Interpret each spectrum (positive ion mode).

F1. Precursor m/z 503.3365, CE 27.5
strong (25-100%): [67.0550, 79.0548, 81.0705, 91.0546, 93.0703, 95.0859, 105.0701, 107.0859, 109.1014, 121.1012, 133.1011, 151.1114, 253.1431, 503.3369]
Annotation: The ion is C30H47O6+. Estimated probability 0.99.
Peak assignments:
  67.0550 C5H7+
  79.0548 C6H7+
  81.0705 C6H9+
  91.0546 C7H7+
  93.0703 C7H9+
  95.0859 C7H11+
  105.0701 C8H9+
  107.0859 C8H11+
  109.1014 C8H13+
  121.1012 C9H13+
  133.1011 C10H13+
  151.1114 C10H15O+
  253.1431 C14H21O4+
  503.3369 C30H47O6+ precursor

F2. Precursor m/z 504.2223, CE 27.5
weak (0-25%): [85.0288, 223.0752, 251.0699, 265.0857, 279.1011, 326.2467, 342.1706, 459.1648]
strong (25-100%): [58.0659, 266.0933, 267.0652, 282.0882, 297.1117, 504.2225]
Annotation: Ion C26H34NO9+, likely [M+H]+ of C26H33NO9; structure open. Estimated probability 0.93.
Peak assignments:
  58.0659 C3H8N+
  85.0288 C4H5O2+
  223.0752 C15H11O2+
  251.0699 C16H11O3+
  265.0857 C17H13O3+
  266.0933 C17H14O3+•
  267.0652 C16H11O4+
  279.1011 C18H15O3+
  282.0882 C17H14O4+•
  297.1117 C18H17O4+
  326.2467 C22H32NO+
  342.1706 C20H24NO4+
  459.1648 C24H27O9+
  504.2225 C26H34NO9+ precursor

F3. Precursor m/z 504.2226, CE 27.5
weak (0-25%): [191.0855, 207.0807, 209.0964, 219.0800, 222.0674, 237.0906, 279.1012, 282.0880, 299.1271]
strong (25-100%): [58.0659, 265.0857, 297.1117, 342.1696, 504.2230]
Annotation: The ion is C26H34NO9+. Likely class: Aporphines. Estimated probability 0.99.
Peak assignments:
  58.0659 C3H8N+
  191.0855 C15H11+
  207.0807 C15H11O+
  209.0964 C15H13O+
  219.0800 C16H11O+
  237.0906 C16H13O2+
  265.0857 C17H13O3+
  279.1012 C18H15O3+
  282.0880 C17H14O4+•
  297.1117 C18H17O4+
  299.1271 C18H19O4+
  342.1696 C20H24NO4+
  504.2230 C26H34NO9+ precursor
Structure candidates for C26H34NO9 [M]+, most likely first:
  8% COc1ccc2c(c1O)-c1c(OC3OC(CO)C(O)C(O)C3O)c(OC)cc3c1C(C2)[N+](C)(C)CC3 (in silico)
  3% COc1cc2c3c(c1O)-c1c(ccc(OC)c1OC1OC(CO)C(O)C(O)C1O)CC3[N+](C)(C)CC2 (in silico)
  3% COc1ccc2c(c1O)-c1c(OC)c(OC3OC(CO)C(O)C(O)C3O)cc3c1C(C2)[N+](C)(C)CC3 (in silico)
  86% not listed

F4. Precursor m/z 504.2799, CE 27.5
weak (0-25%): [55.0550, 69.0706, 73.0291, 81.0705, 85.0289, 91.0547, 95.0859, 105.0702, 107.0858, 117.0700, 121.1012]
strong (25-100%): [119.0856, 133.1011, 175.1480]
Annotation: Ion C24H42NO10+, likely [M+NH4]+ of C24H38O10; structure open. Estimated probability 0.97.
Peak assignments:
  55.0550 C4H7+
  69.0706 C5H9+
  73.0291 C3H5O2+
  81.0705 C6H9+
  85.0289 C4H5O2+
  91.0547 C7H7+
  95.0859 C7H11+
  105.0702 C8H9+
  107.0858 C8H11+
  117.0700 C9H9+
  119.0856 C9H11+
  121.1012 C9H13+
  133.1011 C10H13+
  175.1480 C13H19+

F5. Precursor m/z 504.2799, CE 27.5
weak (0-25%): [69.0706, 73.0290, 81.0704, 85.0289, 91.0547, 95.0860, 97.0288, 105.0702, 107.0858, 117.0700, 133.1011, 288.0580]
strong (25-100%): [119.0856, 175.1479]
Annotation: Ion C24H42NO10+, likely [M+NH4]+ of C24H38O10; structure open. Estimated probability 0.96.
Peak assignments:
  69.0706 C5H9+
  73.0290 C3H5O2+
  81.0704 C6H9+
  85.0289 C4H5O2+
  91.0547 C7H7+
  95.0860 C7H11+
  97.0288 C5H5O2+
  105.0702 C8H9+
  107.0858 C8H11+
  117.0700 C9H9+
  119.0856 C9H11+
  133.1011 C10H13+
  175.1479 C13H19+

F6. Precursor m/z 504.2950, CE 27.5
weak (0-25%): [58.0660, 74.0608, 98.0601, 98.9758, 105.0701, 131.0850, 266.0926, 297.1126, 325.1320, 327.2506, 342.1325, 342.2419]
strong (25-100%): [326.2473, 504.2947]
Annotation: Unknown.

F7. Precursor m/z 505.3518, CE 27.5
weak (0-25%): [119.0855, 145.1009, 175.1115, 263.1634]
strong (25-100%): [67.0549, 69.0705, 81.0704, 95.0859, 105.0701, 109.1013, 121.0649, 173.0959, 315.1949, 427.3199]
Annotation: The ion is C30H49O6+. Estimated probability 1.00.
Peak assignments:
  67.0549 C5H7+
  69.0705 C5H9+
  81.0704 C6H9+
  95.0859 C7H11+
  105.0701 C8H9+
  109.1013 C8H13+
  119.0855 C9H11+
  121.0649 C8H9O+
  145.1009 C11H13+
  173.0959 C12H13O+
  175.1115 C12H15O+
  263.1634 C16H23O3+
  315.1949 C20H27O3+
  427.3199 C28H43O3+

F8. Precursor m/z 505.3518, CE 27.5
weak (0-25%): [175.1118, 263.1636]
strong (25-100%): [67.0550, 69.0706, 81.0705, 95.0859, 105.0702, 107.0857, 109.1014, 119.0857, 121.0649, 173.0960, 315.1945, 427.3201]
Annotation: The ion is C30H49O6+. Estimated probability 1.00.
Peak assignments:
  67.0550 C5H7+
  69.0706 C5H9+
  81.0705 C6H9+
  95.0859 C7H11+
  105.0702 C8H9+
  107.0857 C8H11+
  109.1014 C8H13+
  119.0857 C9H11+
  121.0649 C8H9O+
  173.0960 C12H13O+
  175.1118 C12H15O+
  263.1636 C16H23O3+
  315.1945 C20H27O3+
  427.3201 C28H43O3+

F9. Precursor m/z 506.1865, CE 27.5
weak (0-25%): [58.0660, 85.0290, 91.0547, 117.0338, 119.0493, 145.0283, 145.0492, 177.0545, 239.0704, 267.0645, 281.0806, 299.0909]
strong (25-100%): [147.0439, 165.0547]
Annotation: Ion C21H32NO13+, likely [M+NH4]+ of C21H28O13; structure open. Likely class: Cinnamic acids and derivatives. Estimated probability 0.96.
Peak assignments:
  85.0290 C4H5O2+
  91.0547 C7H7+
  117.0338 C8H5O+
  119.0493 C8H7O+
  145.0283 C9H5O2+
  145.0492 C6H9O4+
  147.0439 C9H7O2+
  165.0547 C9H9O3+
  177.0545 C10H9O3+
  239.0704 C15H11O3+
  267.0645 C16H11O4+
Structure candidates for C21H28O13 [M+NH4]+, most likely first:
  20% O=C(C=Cc1ccc(OC2OC(CO)C(O)C(O)C2O)cc1)OC1OC(CO)C(O)C(O)C1O (in silico)
  80% not listed

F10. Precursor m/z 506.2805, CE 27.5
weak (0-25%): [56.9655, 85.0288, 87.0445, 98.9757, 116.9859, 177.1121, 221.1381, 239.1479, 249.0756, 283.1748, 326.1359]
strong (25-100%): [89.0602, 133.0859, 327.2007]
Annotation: Ion C20H44NO13+, likely [M+NH4]+ of C20H40O13; structure open. Likely class: Organooxygen compounds. Estimated probability 0.94.
Peak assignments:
  85.0288 C4H5O2+
  89.0602 C4H9O2+
  133.0859 C6H13O3+
  177.1121 C8H17O4+
  221.1381 C10H21O5+
  283.1748 C12H27O7+
  327.2007 C14H31O8+
Structure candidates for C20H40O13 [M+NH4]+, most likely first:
  20% OCCOCCOCCOCCOCCOCCOCCOC1OC(CO)C(O)C(O)C1O (in silico)
  80% not listed

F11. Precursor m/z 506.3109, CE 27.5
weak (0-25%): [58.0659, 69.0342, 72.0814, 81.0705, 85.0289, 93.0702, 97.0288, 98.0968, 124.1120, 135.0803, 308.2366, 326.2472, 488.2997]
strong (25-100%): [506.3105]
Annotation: Ion C28H44NO7+, likely [M+H]+ of C28H43NO7; structure open. Estimated probability 0.97.
Peak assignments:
  58.0659 C3H8N+
  69.0342 C4H5O+
  72.0814 C4H10N+
  81.0705 C6H9+
  85.0289 C4H5O2+
  93.0702 C7H9+
  97.0288 C5H5O2+
  98.0968 C6H12N+
  124.1120 C8H14N+
  135.0803 C9H11O+
  308.2366 C22H30N+
  326.2472 C22H32NO+
  488.2997 C28H42NO6+
  506.3105 C28H44NO7+ precursor

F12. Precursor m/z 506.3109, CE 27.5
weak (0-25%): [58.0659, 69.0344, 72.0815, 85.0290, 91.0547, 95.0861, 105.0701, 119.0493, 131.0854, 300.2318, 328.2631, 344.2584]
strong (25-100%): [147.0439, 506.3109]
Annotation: The ion is C28H44NO7+. Estimated probability 0.91.
Peak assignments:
  58.0659 C3H8N+
  72.0815 C4H10N+
  85.0290 C4H5O2+
  91.0547 C7H7+
  95.0861 C7H11+
  105.0701 C8H9+
  119.0493 C8H7O+
  131.0854 C10H11+
  147.0439 C9H7O2+
  300.2318 C20H30NO+
  328.2631 C22H34NO+
  344.2584 C22H34NO2+
  506.3109 C28H44NO7+ precursor

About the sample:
Study organism: Aconitum carmichaelii
Instrument: Q Exactive
Title: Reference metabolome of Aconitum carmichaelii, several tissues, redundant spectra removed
